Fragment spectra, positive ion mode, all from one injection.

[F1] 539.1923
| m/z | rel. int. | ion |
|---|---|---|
| 103.0523 | 5 | C3H7N2O2+ |
| 104.0492 | 6 | C7H6N+ |
| 116.0736 | 12 |  |
| 140.0726 | 5 |  |
| 146.0228 | 14 |  |
| 163.0529 | 11 |  |
| 198.0856 | 4 |  |
| 231.7602 | 5 |  |
| 247.1000 | 4 |  |
| 265.0981 | 100 |  |
| 266.1006 | 15 |  |
| 293.0932 | 15 |  |
| 294.0947 | 9 |  |
| 339.8702 | 4 |  |
ID: [M+H]+ of C27H30N4O6S; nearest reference CSCCC(NC(=O)C(Cc1ccccc1)n1c(=O)[nH]c2ccccc2c1=O)C(=O)N1CCCC1C(=O)O, or a close isomer. Belongs to Organic acids and derivatives > Carboxylic acids and derivatives. Eluted at 271 s.

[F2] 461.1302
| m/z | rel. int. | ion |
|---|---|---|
| 111.0424 | 8 | C4H8NaO2+ |
| 111.0718 | 8 |  |
| 188.0737 | 7 |  |
| 206.0580 | 10 | C12H9NNaO+ |
| 207.8360 | 7 |  |
| 211.8145 | 7 |  |
| 257.0565 | 9 |  |
| 266.0993 | 7 |  |
| 296.0493 | 11 |  |
| 314.0264 | 7 | C13H9NNaO7+ |
| 314.0651 | 100 |  |
| 315.0720 | 12 |  |
| 415.1360 | 7 |  |
| 461.1322 | 22 | C23H22N2NaO7+ (precursor) |
ID: Likely formula C23H22N2O7 ([M+Na]+, ion C23H22N2NaO7+). Class: Carboxylic acids and derivatives. This ion alone may not settle the call. Eluted at 240 s.

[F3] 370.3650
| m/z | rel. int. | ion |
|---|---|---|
| 100.1130 | 28 | C6H14N+ |
| 101.1096 | 5 |  |
| 142.0795 | 5 |  |
| 142.1607 | 100 | C9H20N+ |
| 143.1628 | 13 |  |
| 155.0204 | 5 |  |
| 186.0933 | 7 |  |
| 201.0603 | 5 |  |
| 202.1813 | 23 | C11H24NO2+ |
| 203.1875 | 13 |  |
| 252.0057 | 5 |  |
| 268.1974 | 6 |  |
| 324.3176 | 6 |  |
| 370.3681 | 27 | C23H48NO2+ (precursor) |
ID: Likely formula C23H47NO2 ([M+H]+, ion C23H48NO2+). Eluted at 365 s.
Structure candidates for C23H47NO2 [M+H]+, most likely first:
0.15 CCCCCCCCCCCCOC(=O)CCN(CCCC)CCCC (in silico)
0.85 other

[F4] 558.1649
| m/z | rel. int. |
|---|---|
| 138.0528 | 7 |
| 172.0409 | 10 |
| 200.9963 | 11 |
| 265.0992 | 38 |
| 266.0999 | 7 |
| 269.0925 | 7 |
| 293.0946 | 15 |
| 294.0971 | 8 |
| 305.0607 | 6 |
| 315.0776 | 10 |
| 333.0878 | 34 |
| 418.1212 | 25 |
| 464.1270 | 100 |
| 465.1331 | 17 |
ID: Likely formula C28H29N3O6S ([M+Na]+, ion C28H29N3NaO6S+). Class: Carboxylic acids and derivatives. Eluted at 278 s.

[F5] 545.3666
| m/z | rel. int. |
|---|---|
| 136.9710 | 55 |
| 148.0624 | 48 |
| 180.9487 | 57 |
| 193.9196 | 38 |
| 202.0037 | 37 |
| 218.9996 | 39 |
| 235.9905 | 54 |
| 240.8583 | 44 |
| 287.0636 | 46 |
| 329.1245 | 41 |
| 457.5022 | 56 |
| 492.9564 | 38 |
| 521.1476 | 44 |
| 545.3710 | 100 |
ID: No annotation. Eluted at 417 s.

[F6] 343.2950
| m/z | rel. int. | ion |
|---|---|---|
| 109.0983 | 9 |  |
| 167.9288 | 7 |  |
| 176.1039 | 7 |  |
| 183.1753 | 15 | C12H23O+ |
| 184.1921 | 9 |  |
| 240.2338 | 100 | C15H30NO+ |
| 241.2292 | 14 | C14H29N2O+ |
| 250.1765 | 9 |  |
| 272.9805 | 9 |  |
| 285.0678 | 9 |  |
| 285.1686 | 11 |  |
| 286.1677 | 7 |  |
| 311.3857 | 10 |  |
| 341.2363 | 8 |  |
ID: Ion formula C19H39N2O3+; adduct and structure open. Class: Carboxylic acids and derivatives. Eluted at 290 s.

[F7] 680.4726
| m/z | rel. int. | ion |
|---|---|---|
| 327.0805 | 18 |  |
| 383.1387 | 24 | C22H24O4P+ |
| 439.2030 | 69 | C26H32O4P+ |
| 440.2122 | 19 |  |
| 495.2658 | 100 | C30H40O4P+ |
| 496.2690 | 28 |  |
| 497.2734 | 27 |  |
| 551.3284 | 67 | C34H48O4P+ |
| 552.3303 | 53 | C33H47NO4P+ |
| 607.3861 | 25 | C38H56O4P+ (loss of C4H11N) |
| 608.3961 | 27 |  |
| 664.4760 | 19 |  |
| 677.4393 | 16 |  |
| 677.4831 | 15 |  |
ID: Ion formula C42H67NO4P+; adduct and structure open. Class: Organic phosphoric acids and derivatives. Eluted at 499 s.

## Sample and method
Acquired on: maXis
Sample: run type: standard; material: natural product library compound MLS000728624; method: Bruker maXis qTOF, positive ESI, C18 reversed phase LC-MS/MS
Title: NIH Natural Products Library
Repository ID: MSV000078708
